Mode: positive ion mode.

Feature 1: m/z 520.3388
weak [0-5%] at m/z 199.152, 166.061.
medium [5-25%] at m/z 520.338 [C26H51NO7P+ (precursor)], 502.314, 184.043, 124.997.
very strong [60-100%] at m/z 184.075 [C12H10NO+], 104.107 [C5H14NO+].
Assignment: Level 3: LPC 18:2 | C26H50NO7P | [M+H]+. Retention 1.7 min. Collision energy 20.

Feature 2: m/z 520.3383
weak [0-5%] at m/z 487.183, 185.084, 185.073, 166.065, 125.009.
medium [5-25%] at m/z 520.341 [C26H51NO7P+ (precursor)], 502.338, 124.997.
strong [25-60%] at m/z 104.108.
very strong [60-100%] at m/z 184.075 [C12H10NO+].
Assignment: lysophosphatidylcholine; LPC 18:2; C26H50NO7P; [M+H]+. Retention 1.7 min. Collision energy 20.

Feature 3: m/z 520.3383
weak [0-5%] at m/z 501.771, 185.079, 184.051, 166.070, 166.061.
medium [5-25%] at m/z 502.332 [C26H49NO6P+], 125.001 [C2H6O4P+].
strong [25-60%] at m/z 104.108 [C5H14NO+].
very strong [60-100%] at m/z 184.074 [C5H15NO4P+].
Assignment: [M+H]+ of LPC 18:2, C26H50NO7P (rule-based lipid annotation). Retention 1.7 min. Collision energy 20.

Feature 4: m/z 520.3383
weak [0-5%] at m/z 503.334, 185.081, 166.062, 161.094, 105.110.
medium [5-25%] at m/z 520.338 [C26H51NO7P+ (precursor)], 502.329 [C26H49NO6P+], 125.001 [C2H6O4P+].
strong [25-60%] at m/z 104.107 [C5H14NO+].
very strong [60-100%] at m/z 184.074 [C5H15NO4P+].
Assignment: Fragments are those of a lysophosphatidylcholine. Mass fits LPC 18:2, C26H50NO7P, as [M+H]+. Retention 1.7 min. Collision energy 20.

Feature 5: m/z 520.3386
weak [0-5%] at m/z 185.077, 105.110.
medium [5-25%] at m/z 520.339 [C26H51NO7P+ (precursor)], 502.330 [C26H49NO6P+], 125.002.
strong [25-60%] at m/z 104.109.
very strong [60-100%] at m/z 184.075 [C12H10NO+].
Assignment: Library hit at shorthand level: LPC 18:2 | C26H50NO7P | [M+H]+. The chain is known only by its carbons and double bonds. Retention 1.7 min. Collision energy 20.

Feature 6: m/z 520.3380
weak [0-5%] at m/z 105.109.
medium [5-25%] at m/z 520.340 [C26H51NO7P+ (precursor)], 502.327 [C26H49NO6P+], 185.070, 124.999 [C2H6O4P+].
strong [25-60%] at m/z 104.108 [C5H14NO+].
very strong [60-100%] at m/z 184.074 [C5H15NO4P+].
Assignment: lysophosphatidylcholine; LPC 18:2; C26H50NO7P; [M+H]+. Retention 1.7 min. Collision energy 20.

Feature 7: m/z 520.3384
weak [0-5%] at m/z 503.341, 258.097, 186.072, 124.996, 105.111.
medium [5-25%] at m/z 502.336, 502.308, 187.085, 185.078, 125.002.
very strong [60-100%] at m/z 184.074 [C5H15NO4P+], 104.107 [C5H14NO+].
Assignment: Lipid: LPC 18:2 (C26H50NO7P, [M+H]+). Retention 1.7 min. Collision energy 20.

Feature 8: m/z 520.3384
weak [0-5%] at m/z 502.340, 185.091, 185.078, 185.068, 184.138, 105.111.
medium [5-25%] at m/z 520.335 [C26H51NO7P+ (precursor)], 502.316, 166.064 [C12H8N+], 125.001 [C2H6O4P+].
very strong [60-100%] at m/z 184.074 [C5H15NO4P+], 104.108 [C5H14NO+].
Assignment: Level 3: LPC 18:2 | C26H50NO7P | [M+H]+. Double-bond position and branching are not determined. Retention 1.7 min. Collision energy 20.

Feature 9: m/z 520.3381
weak [0-5%] at m/z 503.331, 185.082, 125.009.
medium [5-25%] at m/z 520.335 [C26H51NO7P+ (precursor)], 502.333, 166.063 [C5H13NO3P+], 124.999.
very strong [60-100%] at m/z 184.074 [C5H15NO4P+], 104.108 [C5H14NO+].
Assignment: [M+H]+ of LPC 18:2, C26H50NO7P (rule-based lipid annotation). Retention 1.7 min. Collision energy 20.

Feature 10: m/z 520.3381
weak [0-5%] at m/z 502.320, 184.210, 166.071, 166.063, 121.096, 105.112.
medium [5-25%] at m/z 520.345 [C26H51NO7P+ (precursor)], 185.079, 124.999 [C2H6O4P+].
very strong [60-100%] at m/z 184.073 [C5H15NO4P+], 104.108.
Assignment: Lipid: LPC 18:2 (C26H50NO7P, [M+H]+). Retention 1.7 min. Collision energy 20.

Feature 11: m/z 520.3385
weak [0-5%] at m/z 502.341, 502.309, 502.278, 185.078, 105.100.
medium [5-25%] at m/z 520.341 [C26H51NO7P+ (precursor)], 126.001, 124.999 [C2H6O4P+].
very strong [60-100%] at m/z 184.073 [C5H15NO4P+], 104.108.
Assignment: Lipid: LPC 18:2 (C26H50NO7P, [M+H]+). Retention 1.7 min. Collision energy 20.

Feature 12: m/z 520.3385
weak [0-5%] at m/z 503.338, 185.079, 166.070.
medium [5-25%] at m/z 520.345 [C26H51NO7P+ (precursor)], 502.351, 502.313, 125.000 [C2H6O4P+].
strong [25-60%] at m/z 104.108 [C5H14NO+].
very strong [60-100%] at m/z 184.074 [C5H15NO4P+].
Assignment: Fragments are those of a lysophosphatidylcholine. Mass fits LPC 18:2, C26H50NO7P, as [M+H]+. Retention 1.7 min. Collision energy 20.

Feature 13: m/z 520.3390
weak [0-5%] at m/z 503.320, 502.313, 258.108.
medium [5-25%] at m/z 520.340 [C26H51NO7P+ (precursor)], 502.329 [C26H49NO6P+], 185.080, 125.002.
very strong [60-100%] at m/z 184.077 [C12H10NO+], 104.108 [C5H14NO+].
Assignment: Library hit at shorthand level: LPC 18:2 | C26H50NO7P | [M+H]+. The chain is known only by its carbons and double bonds. Retention 1.7 min. Collision energy 20.

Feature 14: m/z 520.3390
weak [0-5%] at m/z 505.352, 185.082, 185.074, 166.067, 125.003.
strong [25-60%] at m/z 184.063, 104.108 [C5H14NO+].
very strong [60-100%] at m/z 184.073 [C5H15NO4P+].
Assignment: LPC 18:2, C26H50NO7P, [M+H]+; lysophosphatidylcholine by its class-specific fragments. The chain is known only by its carbons and double bonds. Retention 1.7 min. Collision energy 20.

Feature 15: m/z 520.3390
weak [0-5%] at m/z 443.254, 193.152, 161.133, 124.997.
medium [5-25%] at m/z 502.324, 185.080 [C9H13O4+], 185.071, 166.064.
strong [25-60%] at m/z 184.080.
very strong [60-100%] at m/z 184.072 [C9H12O4+•], 104.108 [C5H14NO+].
Assignment: Lipid: LPC 18:2 (C26H50NO7P, [M+H]+). Retention 1.7 min. Collision energy 20.

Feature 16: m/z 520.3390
weak [0-5%] at m/z 166.077, 125.007.
medium [5-25%] at m/z 502.333, 185.078, 185.061 [C12H9O2+], 166.060, 124.999, 105.110.
strong [25-60%] at m/z 104.108 [C5H14NO+].
very strong [60-100%] at m/z 184.073 [C5H15NO4P+].
Assignment: [M+H]+ of LPC 18:2, C26H50NO7P (rule-based lipid annotation). Retention 1.7 min. Collision energy 20.

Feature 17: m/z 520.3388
weak [0-5%] at m/z 167.980, 125.000, 124.994.
medium [5-25%] at m/z 520.331, 502.336, 502.312, 187.065.
strong [25-60%] at m/z 104.109.
very strong [60-100%] at m/z 184.075 [C12H10NO+].
Assignment: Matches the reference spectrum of LPC 18:2: C26H50NO7P, ion [M+H]+. Retention 1.7 min. Collision energy 20.

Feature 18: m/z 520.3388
weak [0-5%] at m/z 502.294, 461.220, 245.221, 216.989, 184.048, 184.035, 167.979, 125.000, 121.103.
medium [5-25%] at m/z 520.344 [C26H51NO7P+ (precursor)], 503.316 [C26H48O7P+], 502.332 [C26H49NO6P+], 185.083, 125.005, 105.109.
strong [25-60%] at m/z 184.084.
very strong [60-100%] at m/z 184.073 [C5H15NO4P+], 104.108.
Assignment: Fragments are those of a lysophosphatidylcholine. Mass fits LPC 18:2, C26H50NO7P, as [M+H]+. Retention 1.7 min. Collision energy 20.

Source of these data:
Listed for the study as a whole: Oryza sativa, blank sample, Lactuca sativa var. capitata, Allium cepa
Mass spectrometer: Waters Xevo G2 Q-Tof
Sample metadata: cultivar: TK780; biomaterial provider: National BioResource Project; tissue: seed; organism: Glycine max
Dataset: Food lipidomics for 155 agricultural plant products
